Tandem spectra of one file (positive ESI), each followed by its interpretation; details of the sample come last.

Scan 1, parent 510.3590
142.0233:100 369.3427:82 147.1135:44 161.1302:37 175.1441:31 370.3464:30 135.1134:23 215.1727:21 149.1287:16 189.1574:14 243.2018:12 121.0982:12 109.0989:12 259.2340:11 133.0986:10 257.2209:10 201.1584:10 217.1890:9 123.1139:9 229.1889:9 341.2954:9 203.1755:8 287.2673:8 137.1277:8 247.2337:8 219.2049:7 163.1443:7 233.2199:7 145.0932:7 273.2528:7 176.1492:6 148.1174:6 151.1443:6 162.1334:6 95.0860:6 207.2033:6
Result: [M+H]+ of LPE 20:0, C25H52NO7P (rule-based lipid annotation). tR 11.2 min.
Peak assignments: 95.0860 C7H11+

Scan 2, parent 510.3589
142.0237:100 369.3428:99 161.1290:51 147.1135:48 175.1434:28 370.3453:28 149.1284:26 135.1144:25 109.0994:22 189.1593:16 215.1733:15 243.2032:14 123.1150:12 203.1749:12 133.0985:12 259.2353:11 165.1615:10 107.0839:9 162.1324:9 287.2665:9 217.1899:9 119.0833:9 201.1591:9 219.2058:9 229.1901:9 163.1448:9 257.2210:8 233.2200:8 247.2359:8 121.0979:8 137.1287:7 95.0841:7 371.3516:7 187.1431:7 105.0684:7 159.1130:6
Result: LPE 20:0, C25H52NO7P, [M+H]+; lysophosphatidylethanolamine by its class-specific fragments. tR 11.0 min.
Peak assignments: 105.0684 C8H9+; 95.0841 C7H11+

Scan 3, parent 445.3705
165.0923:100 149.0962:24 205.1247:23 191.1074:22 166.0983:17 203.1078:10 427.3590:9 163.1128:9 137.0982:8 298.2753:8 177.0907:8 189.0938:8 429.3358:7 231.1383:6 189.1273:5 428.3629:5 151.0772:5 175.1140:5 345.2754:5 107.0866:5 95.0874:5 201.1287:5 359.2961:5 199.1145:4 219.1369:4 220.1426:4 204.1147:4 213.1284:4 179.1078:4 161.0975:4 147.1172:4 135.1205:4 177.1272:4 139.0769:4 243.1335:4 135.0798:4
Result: Ion formula C29H49O3+; adduct and structure open. tR 12.2 min.
Peak assignments: 429.3358 C28H45O3+ (loss of CH4); 427.3590 C29H47O2+ (loss of H2O); 359.2961 C24H39O2+ (loss of C5H10O); 231.1383 C15H19O2+; 219.1369 C14H19O2+; 213.1284 C15H17O+; 205.1247 C13H17O2+; 203.1078 C13H15O2+; 201.1287 C14H17O+; 199.1145 C14H15O+; 191.1074 C12H15O2+; 189.1273 C13H17O+; 189.0938 C12H13O2+; 179.1078 C11H15O2+; 177.0907 C11H13O2+; 175.1140 C12H15O+; 165.0923 C10H13O2+; 163.1128 C11H15O+; 161.0975 C11H13O+; 151.0772 C9H11O2+; 149.0962 C10H13O+; 147.1172 C11H15+; 137.0982 C9H13O+; 107.0866 C8H11+; 95.0874 C7H11+

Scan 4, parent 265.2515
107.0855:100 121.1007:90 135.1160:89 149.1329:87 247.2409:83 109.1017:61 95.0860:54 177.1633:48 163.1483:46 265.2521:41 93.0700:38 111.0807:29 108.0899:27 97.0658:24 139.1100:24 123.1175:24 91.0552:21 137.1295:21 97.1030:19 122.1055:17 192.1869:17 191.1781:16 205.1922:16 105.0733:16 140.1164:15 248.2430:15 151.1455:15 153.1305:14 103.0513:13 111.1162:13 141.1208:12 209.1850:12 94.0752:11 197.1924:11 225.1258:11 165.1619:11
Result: Best ion formula, uncertain: C18H33O+. tR 10.3 min.
Peak assignments: 265.2521 C18H33O+ precursor; 247.2409 C18H31+ (loss of H2O); 197.1924 C13H25O+ (loss of C5H8); 191.1781 C14H23+ (loss of C4H10O); 177.1633 C13H21+ (loss of C5H12O); 163.1483 C12H19+ (loss of C6H14O); 149.1329 C11H17+ (loss of C7H16O); 135.1160 C10H15+ (loss of C8H18O); 123.1175 C9H15+ (loss of C9H18O); 121.1007 C9H13+ (loss of C9H20O); 111.1162 C8H15+ (loss of C10H18O); 111.0807 C7H11O+ (loss of C11H22); 109.1017 C8H13+ (loss of C10H20O); 107.0855 C8H11+ (loss of C10H22O); 97.1030 C7H13+ (loss of C11H20O); 97.0658 C6H9O+ (loss of C12H24); 95.0860 C7H11+ (loss of C11H22O); 93.0700 C7H9+ (loss of C11H24O); 91.0552 C7H7+ (loss of C11H26O)

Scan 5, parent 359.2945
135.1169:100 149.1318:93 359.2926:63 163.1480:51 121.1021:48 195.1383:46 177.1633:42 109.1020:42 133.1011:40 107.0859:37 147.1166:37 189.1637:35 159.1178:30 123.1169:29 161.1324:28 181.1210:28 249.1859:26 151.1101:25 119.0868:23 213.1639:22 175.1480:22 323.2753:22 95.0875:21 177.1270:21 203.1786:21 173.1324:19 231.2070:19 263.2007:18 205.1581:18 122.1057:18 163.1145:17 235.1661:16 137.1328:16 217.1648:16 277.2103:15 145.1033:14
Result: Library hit: Lithocholic acid; C24H40O3; [M+H-H2O]+; CC(CCC(=O)O)C1CCC2C3CCC4CC(O)CCC4(C)C3CCC12C. (Steroids and steroid derivatives). tR 9.8 min.
Peak assignments: 359.2926 C24H39O2+ precursor; 323.2753 C24H35+ (loss of 2 H2O); 263.2007 C17H27O2+ (loss of C7H12); 249.1859 C16H25O2+ (loss of C8H14); 213.1639 C16H21+ (loss of C8H18O2); 205.1581 C14H21O+ (loss of C10H18O); 203.1786 C15H23+ (loss of C9H16O2); 195.1383 C12H19O2+ (loss of C12H20); 189.1637 C14H21+ (loss of C10H18O2); 181.1210 C11H17O2+ (loss of C13H22); 177.1633 C13H21+ (loss of C11H18O2); 177.1270 C12H17O+ (loss of C12H22O); 175.1480 C13H19+ (loss of C11H20O2); 173.1324 C13H17+ (loss of C11H22O2); 163.1480 C12H19+ (loss of C12H20O2); 161.1324 C12H17+ (loss of C12H22O2); 159.1178 C12H15+; 149.1318 C11H17+; 147.1166 C11H15+; 145.1033 C11H13+; 137.1328 C10H17+; 135.1169 C10H15+; 133.1011 C10H13+; 123.1169 C9H15+; 121.1021 C9H13+; 119.0868 C9H11+; 109.1020 C8H13+; 107.0859 C8H11+; 95.0875 C7H11+

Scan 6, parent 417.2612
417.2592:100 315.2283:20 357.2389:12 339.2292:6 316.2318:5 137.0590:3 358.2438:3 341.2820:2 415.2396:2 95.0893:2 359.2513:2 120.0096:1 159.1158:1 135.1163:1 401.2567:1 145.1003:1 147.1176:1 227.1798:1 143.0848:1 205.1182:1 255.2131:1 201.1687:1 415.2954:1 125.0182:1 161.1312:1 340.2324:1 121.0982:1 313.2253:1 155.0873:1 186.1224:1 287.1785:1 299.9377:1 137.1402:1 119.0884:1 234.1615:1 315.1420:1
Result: C23H38NaO5+; most likely C23H38O5 as [M+Na]+. No structure assigned. tR 9.9 min.
Peak assignments: 417.2592 C23H38NaO5+ precursor; 357.2389 C21H34NaO3+ (loss of C2H4O2); 315.2283 C19H32NaO2+ (loss of C4H6O3); 255.2131 C19H27+ (loss of C4H11NaO5); 205.1182 C11H18NaO2+; 155.0873 C12H11+; 147.1176 C11H15+

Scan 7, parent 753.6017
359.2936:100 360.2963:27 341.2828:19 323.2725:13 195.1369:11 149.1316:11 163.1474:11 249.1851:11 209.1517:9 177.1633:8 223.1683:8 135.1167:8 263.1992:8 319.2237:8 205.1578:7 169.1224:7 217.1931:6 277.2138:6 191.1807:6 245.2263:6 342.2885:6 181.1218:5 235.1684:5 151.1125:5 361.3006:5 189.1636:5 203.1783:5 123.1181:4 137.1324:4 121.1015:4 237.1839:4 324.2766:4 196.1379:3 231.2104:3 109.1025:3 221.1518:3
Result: Ion formula C48H81O6+; adduct and structure open. Class: Steroids and steroid derivatives. tR 10.0 min.
Peak assignments: 359.2936 C24H39O2+; 341.2828 C24H37O+; 323.2725 C24H35+; 263.1992 C17H27O2+; 249.1851 C16H25O2+; 245.2263 C18H29+; 237.1839 C15H25O2+; 235.1684 C15H23O2+; 223.1683 C14H23O2+; 205.1578 C14H21O+; 203.1783 C15H23+; 195.1369 C12H19O2+; 191.1807 C14H23+; 189.1636 C14H21+; 181.1218 C11H17O2+; 177.1633 C13H21+; 169.1224 C10H17O2+; 163.1474 C12H19+; 151.1125 C10H15O+; 149.1316 C11H17+; 137.1324 C10H17+; 135.1167 C10H15+; 123.1181 C9H15+; 121.1015 C9H13+

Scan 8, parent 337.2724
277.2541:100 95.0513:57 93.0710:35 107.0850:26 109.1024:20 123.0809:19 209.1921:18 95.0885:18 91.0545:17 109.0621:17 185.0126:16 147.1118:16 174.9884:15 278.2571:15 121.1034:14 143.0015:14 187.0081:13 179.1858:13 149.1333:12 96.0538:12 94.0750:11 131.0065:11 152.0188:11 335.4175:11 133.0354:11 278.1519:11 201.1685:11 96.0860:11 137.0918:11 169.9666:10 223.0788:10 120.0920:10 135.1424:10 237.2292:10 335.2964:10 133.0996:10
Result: C19H38NaO3+; most likely C19H38O3 as [M+Na]+. No structure assigned. This ion alone may not settle the call. tR 12.0 min.
Peak assignments: 209.1921 C14H25O+ (loss of C5H13NaO2); 149.1333 C11H17+ (loss of C8H21NaO3); 123.0809 C8H11O+; 121.1034 C9H13+; 109.1024 C8H13+; 109.0621 C5H10NaO+; 95.0513 C6H7O+; 93.0710 C7H9+; 91.0545 C7H7+

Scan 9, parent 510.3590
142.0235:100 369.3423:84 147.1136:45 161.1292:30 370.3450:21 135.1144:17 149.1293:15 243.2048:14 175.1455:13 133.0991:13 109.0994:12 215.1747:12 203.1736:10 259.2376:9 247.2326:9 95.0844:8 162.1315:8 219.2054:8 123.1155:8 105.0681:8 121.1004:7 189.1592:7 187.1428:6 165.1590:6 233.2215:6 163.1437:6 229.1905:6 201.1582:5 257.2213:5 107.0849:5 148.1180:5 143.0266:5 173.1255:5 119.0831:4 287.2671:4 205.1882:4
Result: [M+H]+ of LPE 20:0, C25H52NO7P (rule-based lipid annotation). tR 11.2 min.
Peak assignments: 123.1155 C9H15+; 121.1004 C9H13+; 107.0849 C8H11+; 95.0844 C7H11+

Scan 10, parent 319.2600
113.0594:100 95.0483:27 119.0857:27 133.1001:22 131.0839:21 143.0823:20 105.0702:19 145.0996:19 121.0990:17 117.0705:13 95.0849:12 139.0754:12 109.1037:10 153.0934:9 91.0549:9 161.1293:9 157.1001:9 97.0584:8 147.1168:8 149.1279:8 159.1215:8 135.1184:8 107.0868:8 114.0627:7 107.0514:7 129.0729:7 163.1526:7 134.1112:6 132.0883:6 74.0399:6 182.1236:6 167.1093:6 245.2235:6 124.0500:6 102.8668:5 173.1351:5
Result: Ion formula C21H35O2+; adduct and structure open. tR 11.6 min.
Peak assignments: 173.1351 C13H17+ (loss of C8H18O2); 157.1001 C12H13+ (loss of C9H22O2); 153.0934 C9H13O2+ (loss of C12H22); 147.1168 C11H15+ (loss of C10H20O2); 139.0754 C8H11O2+ (loss of C13H24); 135.1184 C10H15+ (loss of C11H20O2); 133.1001 C10H13+ (loss of C11H22O2); 119.0857 C9H11+; 117.0705 C9H9+; 113.0594 C6H9O2+; 107.0868 C8H11+; 107.0514 C7H7O+; 105.0702 C8H9+; 95.0849 C7H11+; 95.0483 C6H7O+; 91.0549 C7H7+

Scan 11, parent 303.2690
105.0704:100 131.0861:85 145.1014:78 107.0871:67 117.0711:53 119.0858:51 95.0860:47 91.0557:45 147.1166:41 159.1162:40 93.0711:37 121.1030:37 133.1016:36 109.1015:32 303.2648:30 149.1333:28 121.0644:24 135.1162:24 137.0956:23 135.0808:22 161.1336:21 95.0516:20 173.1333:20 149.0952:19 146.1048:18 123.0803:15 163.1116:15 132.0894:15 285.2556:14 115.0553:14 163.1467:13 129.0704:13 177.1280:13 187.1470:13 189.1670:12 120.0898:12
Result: Ion formula C21H35O+; adduct and structure open. tR 11.9 min.
Peak assignments: 285.2556 C21H33+ (loss of H2O); 187.1470 C14H19+ (loss of C7H16O); 177.1280 C12H17O+ (loss of C9H18); 173.1333 C13H17+ (loss of C8H18O); 163.1116 C11H15O+ (loss of C10H20); 161.1336 C12H17+ (loss of C9H18O); 159.1162 C12H15+ (loss of C9H20O); 149.1333 C11H17+ (loss of C10H18O); 149.0952 C10H13O+ (loss of C11H22); 147.1166 C11H15+ (loss of C10H20O); 145.1014 C11H13+ (loss of C10H22O); 137.0956 C9H13O+ (loss of C12H22); 135.1162 C10H15+ (loss of C11H20O); 135.0808 C9H11O+ (loss of C12H24); 133.1016 C10H13+ (loss of C11H22O); 131.0861 C10H11+ (loss of C11H24O); 129.0704 C10H9+ (loss of C11H26O); 123.0803 C8H11O+ (loss of C13H24); 121.1030 C9H13+ (loss of C12H22O); 121.0644 C8H9O+ (loss of C13H26); 119.0858 C9H11+ (loss of C12H24O); 117.0711 C9H9+ (loss of C12H26O); 115.0553 C9H7+ (loss of C12H28O); 109.1015 C8H13+ (loss of C13H22O); 107.0871 C8H11+ (loss of C13H24O); 105.0704 C8H9+ (loss of C13H26O); 95.0860 C7H11+; 93.0711 C7H9+; 91.0557 C7H7+

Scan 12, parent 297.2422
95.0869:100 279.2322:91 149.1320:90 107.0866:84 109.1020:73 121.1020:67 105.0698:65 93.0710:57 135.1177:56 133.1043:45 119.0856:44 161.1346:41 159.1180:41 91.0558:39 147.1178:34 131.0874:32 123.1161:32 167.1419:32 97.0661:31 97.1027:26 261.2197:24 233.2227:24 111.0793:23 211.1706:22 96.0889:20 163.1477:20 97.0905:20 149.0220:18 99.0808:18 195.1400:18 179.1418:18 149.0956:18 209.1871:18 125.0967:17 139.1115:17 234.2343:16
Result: Ion formula C18H33O3+; adduct and structure open. tR 10.0 min.
Peak assignments: 279.2322 C18H31O2+ (loss of H2O); 261.2197 C18H29O+ (loss of 2 H2O); 211.1706 C13H23O2+ (loss of C5H10O); 195.1400 C12H19O2+ (loss of C6H14O); 179.1418 C12H19O+ (loss of C6H14O2); 167.1419 C11H19O+ (loss of C7H14O2); 163.1477 C12H19+ (loss of C6H14O3); 161.1346 C12H17+ (loss of C6H16O3); 159.1180 C12H15+ (loss of C6H18O3); 149.1320 C11H17+ (loss of C7H16O3); 149.0956 C10H13O+ (loss of C8H20O2); 147.1178 C11H15+ (loss of C7H18O3); 139.1115 C9H15O+ (loss of C9H18O2); 135.1177 C10H15+ (loss of C8H18O3); 131.0874 C10H11+ (loss of C8H22O3); 125.0967 C8H13O+ (loss of C10H20O2); 123.1161 C9H15+ (loss of C9H18O3); 121.1020 C9H13+ (loss of C9H20O3); 119.0856 C9H11+ (loss of C9H22O3); 111.0793 C7H11O+ (loss of C11H22O2); 109.1020 C8H13+ (loss of C10H20O3); 107.0866 C8H11+ (loss of C10H22O3); 105.0698 C8H9+ (loss of C10H24O3); 99.0808 C6H11O+ (loss of C12H22O2); 97.1027 C7H13+; 97.0661 C6H9O+; 95.0869 C7H11+; 93.0710 C7H9+; 91.0558 C7H7+

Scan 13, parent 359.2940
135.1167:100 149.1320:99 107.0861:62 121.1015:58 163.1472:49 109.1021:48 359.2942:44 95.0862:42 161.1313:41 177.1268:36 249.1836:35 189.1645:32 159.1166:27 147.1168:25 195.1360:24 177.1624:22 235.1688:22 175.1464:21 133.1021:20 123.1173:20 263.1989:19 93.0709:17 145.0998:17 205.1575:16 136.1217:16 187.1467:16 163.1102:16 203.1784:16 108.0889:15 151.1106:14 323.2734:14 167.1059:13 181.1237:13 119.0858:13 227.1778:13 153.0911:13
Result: Ion formula C24H39O2+; adduct and structure open. Class: Steroids and steroid derivatives. tR 10.0 min.
Peak assignments: 359.2942 C24H39O2+ precursor; 323.2734 C24H35+ (loss of 2 H2O); 263.1989 C17H27O2+ (loss of C7H12); 249.1836 C16H25O2+ (loss of C8H14); 235.1688 C15H23O2+ (loss of C9H16); 227.1778 C17H23+ (loss of C7H16O2); 205.1575 C14H21O+ (loss of C10H18O); 203.1784 C15H23+ (loss of C9H16O2); 189.1645 C14H21+ (loss of C10H18O2); 187.1467 C14H19+ (loss of C10H20O2); 181.1237 C11H17O2+ (loss of C13H22); 177.1624 C13H21+ (loss of C11H18O2); 177.1268 C12H17O+ (loss of C12H22O); 167.1059 C10H15O2+ (loss of C14H24); 163.1472 C12H19+ (loss of C12H20O2); 161.1313 C12H17+ (loss of C12H22O2); 159.1166 C12H15+; 153.0911 C9H13O2+; 151.1106 C10H15O+; 149.1320 C11H17+; 147.1168 C11H15+; 145.0998 C11H13+; 135.1167 C10H15+; 133.1021 C10H13+; 123.1173 C9H15+; 121.1015 C9H13+; 119.0858 C9H11+; 109.1021 C8H13+; 107.0861 C8H11+; 95.0862 C7H11+; 93.0709 C7H9+

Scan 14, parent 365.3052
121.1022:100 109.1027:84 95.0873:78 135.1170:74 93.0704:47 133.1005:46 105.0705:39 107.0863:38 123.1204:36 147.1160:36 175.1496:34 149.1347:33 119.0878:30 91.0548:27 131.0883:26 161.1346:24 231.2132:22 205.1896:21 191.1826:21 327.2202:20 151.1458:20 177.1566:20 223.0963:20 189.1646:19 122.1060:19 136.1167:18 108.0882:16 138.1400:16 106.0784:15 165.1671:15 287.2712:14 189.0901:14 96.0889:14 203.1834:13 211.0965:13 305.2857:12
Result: Ion formula C23H41O3+; adduct and structure open. tR 11.9 min.
Peak assignments: 305.2857 C21H37O+ (loss of C2H4O2); 287.2712 C21H35+ (loss of C2H6O3); 231.2132 C17H27+ (loss of C6H14O3); 189.1646 C14H21+ (loss of C9H20O3); 175.1496 C13H19+ (loss of C10H22O3); 161.1346 C12H17+; 149.1347 C11H17+; 147.1160 C11H15+; 135.1170 C10H15+; 133.1005 C10H13+; 121.1022 C9H13+; 119.0878 C9H11+; 109.1027 C8H13+; 107.0863 C8H11+; 105.0705 C8H9+; 95.0873 C7H11+; 93.0704 C7H9+; 91.0548 C7H7+

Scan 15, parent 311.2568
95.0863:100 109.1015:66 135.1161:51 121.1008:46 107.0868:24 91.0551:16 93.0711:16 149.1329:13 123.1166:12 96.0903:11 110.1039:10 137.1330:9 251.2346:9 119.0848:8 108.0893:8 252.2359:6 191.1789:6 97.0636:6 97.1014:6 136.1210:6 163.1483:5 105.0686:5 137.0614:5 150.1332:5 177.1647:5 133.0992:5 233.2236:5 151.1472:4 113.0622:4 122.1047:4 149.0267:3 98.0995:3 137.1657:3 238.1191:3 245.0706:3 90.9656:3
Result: Ion formula C19H35O3+; adduct and structure open. Class: Fatty Acyls. tR 10.3 min.
Peak assignments: 191.1789 C14H23+ (loss of C5H12O3); 177.1647 C13H21+ (loss of C6H14O3); 163.1483 C12H19+ (loss of C7H16O3); 151.1472 C11H19+ (loss of C8H16O3); 149.1329 C11H17+ (loss of C8H18O3); 137.1330 C10H17+ (loss of C9H18O3); 137.0614 C8H9O2+ (loss of C11H26O); 135.1161 C10H15+ (loss of C9H20O3); 123.1166 C9H15+ (loss of C10H20O3); 121.1008 C9H13+ (loss of C10H22O3); 119.0848 C9H11+ (loss of C10H24O3); 109.1015 C8H13+; 107.0868 C8H11+; 105.0686 C8H9+; 97.1014 C7H13+; 97.0636 C6H9O+; 95.0863 C7H11+; 93.0711 C7H9+; 91.0551 C7H7+

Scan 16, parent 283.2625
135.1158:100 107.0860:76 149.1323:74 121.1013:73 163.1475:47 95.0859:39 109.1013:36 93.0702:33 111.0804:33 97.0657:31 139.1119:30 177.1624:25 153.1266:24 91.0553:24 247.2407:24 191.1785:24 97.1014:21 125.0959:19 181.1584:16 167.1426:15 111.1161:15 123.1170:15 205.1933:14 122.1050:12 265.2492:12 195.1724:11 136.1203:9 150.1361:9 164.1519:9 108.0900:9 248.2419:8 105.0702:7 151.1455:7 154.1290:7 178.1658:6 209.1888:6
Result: Ion formula C18H35O2+; adduct and structure open. tR 10.3 min.
Peak assignments: 247.2407 C18H31+ (loss of 2 H2O); 209.1888 C14H25O+ (loss of C4H10O); 181.1584 C12H21O+ (loss of C6H14O); 167.1426 C11H19O+ (loss of C7H16O); 153.1266 C10H17O+ (loss of C8H18O); 149.1323 C11H17+ (loss of C7H18O2); 139.1119 C9H15O+ (loss of C9H20O); 135.1158 C10H15+ (loss of C8H20O2); 125.0959 C8H13O+ (loss of C10H22O); 123.1170 C9H15+ (loss of C9H20O2); 121.1013 C9H13+ (loss of C9H22O2); 111.1161 C8H15+ (loss of C10H20O2); 111.0804 C7H11O+ (loss of C11H24O); 109.1013 C8H13+ (loss of C10H22O2); 107.0860 C8H11+ (loss of C10H24O2); 105.0702 C8H9+ (loss of C10H26O2); 97.1014 C7H13+ (loss of C11H22O2); 97.0657 C6H9O+ (loss of C12H26O); 95.0859 C7H11+ (loss of C11H24O2); 93.0702 C7H9+ (loss of C11H26O2); 91.0553 C7H7+ (loss of C11H28O2)

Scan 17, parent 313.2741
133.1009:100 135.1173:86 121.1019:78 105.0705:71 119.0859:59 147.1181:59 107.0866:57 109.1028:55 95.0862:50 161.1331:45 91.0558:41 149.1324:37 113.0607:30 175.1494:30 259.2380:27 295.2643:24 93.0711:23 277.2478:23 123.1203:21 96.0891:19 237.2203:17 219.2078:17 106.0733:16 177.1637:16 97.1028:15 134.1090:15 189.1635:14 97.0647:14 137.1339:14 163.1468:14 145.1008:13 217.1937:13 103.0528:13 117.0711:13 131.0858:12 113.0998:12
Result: C19H37O3+; most likely C19H36O3 as [M+H]+. No structure assigned. tR 9.7 min.
Peak assignments: 295.2643 C19H35O2+ (loss of H2O); 237.2203 C16H29O+ (loss of C3H8O2); 217.1937 C16H25+ (loss of C3H12O3); 163.1468 C12H19+ (loss of C7H18O3); 161.1331 C12H17+ (loss of C7H20O3); 149.1324 C11H17+ (loss of C8H20O3); 147.1181 C11H15+ (loss of C8H22O3); 145.1008 C11H13+ (loss of C8H24O3); 137.1339 C10H17+ (loss of C9H20O3); 135.1173 C10H15+ (loss of C9H22O3); 133.1009 C10H13+ (loss of C9H24O3); 131.0858 C10H11+ (loss of C9H26O3); 121.1019 C9H13+ (loss of C10H24O3); 119.0859 C9H11+ (loss of C10H26O3); 117.0711 C9H9+ (loss of C10H28O3); 113.0607 C6H9O2+; 109.1028 C8H13+; 107.0866 C8H11+; 105.0705 C8H9+; 103.0528 C8H7+; 97.1028 C7H13+; 97.0647 C6H9O+; 95.0862 C7H11+; 93.0711 C7H9+; 91.0558 C7H7+

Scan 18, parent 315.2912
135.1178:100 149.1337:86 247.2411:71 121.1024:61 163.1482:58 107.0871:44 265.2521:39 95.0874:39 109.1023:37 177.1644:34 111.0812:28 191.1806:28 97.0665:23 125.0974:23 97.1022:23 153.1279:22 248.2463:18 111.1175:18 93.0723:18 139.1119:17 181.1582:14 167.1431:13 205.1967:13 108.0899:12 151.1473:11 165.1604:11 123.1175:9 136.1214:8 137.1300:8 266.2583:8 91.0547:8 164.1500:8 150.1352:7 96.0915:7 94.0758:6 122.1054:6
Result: C19H39O3+; most likely C19H38O3 as [M+H]+. No structure assigned. tR 12.0 min.
Peak assignments: 265.2521 C18H33O+ (loss of CH6O2); 247.2411 C18H31+ (loss of CH8O3); 167.1431 C11H19O+ (loss of C8H20O2); 163.1482 C12H19+ (loss of C7H20O3); 153.1279 C10H17O+ (loss of C9H22O2); 151.1473 C11H19+ (loss of C8H20O3); 149.1337 C11H17+ (loss of C8H22O3); 139.1119 C9H15O+ (loss of C10H24O2); 135.1178 C10H15+ (loss of C9H24O3); 125.0974 C8H13O+ (loss of C11H26O2); 123.1175 C9H15+ (loss of C10H24O3); 121.1024 C9H13+ (loss of C10H26O3); 111.1175 C8H15+; 111.0812 C7H11O+; 109.1023 C8H13+; 107.0871 C8H11+; 97.1022 C7H13+; 97.0665 C6H9O+; 95.0874 C7H11+; 91.0547 C7H7+

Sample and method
Sample origin: Homo sapiens
Instrument: maXis
Study design: MS/MS data were collected from human stool samples in a time course study.
Method: maXis instrument, MS/MS
Material: stool
Project: Human Stool Study from Human Stool
Repository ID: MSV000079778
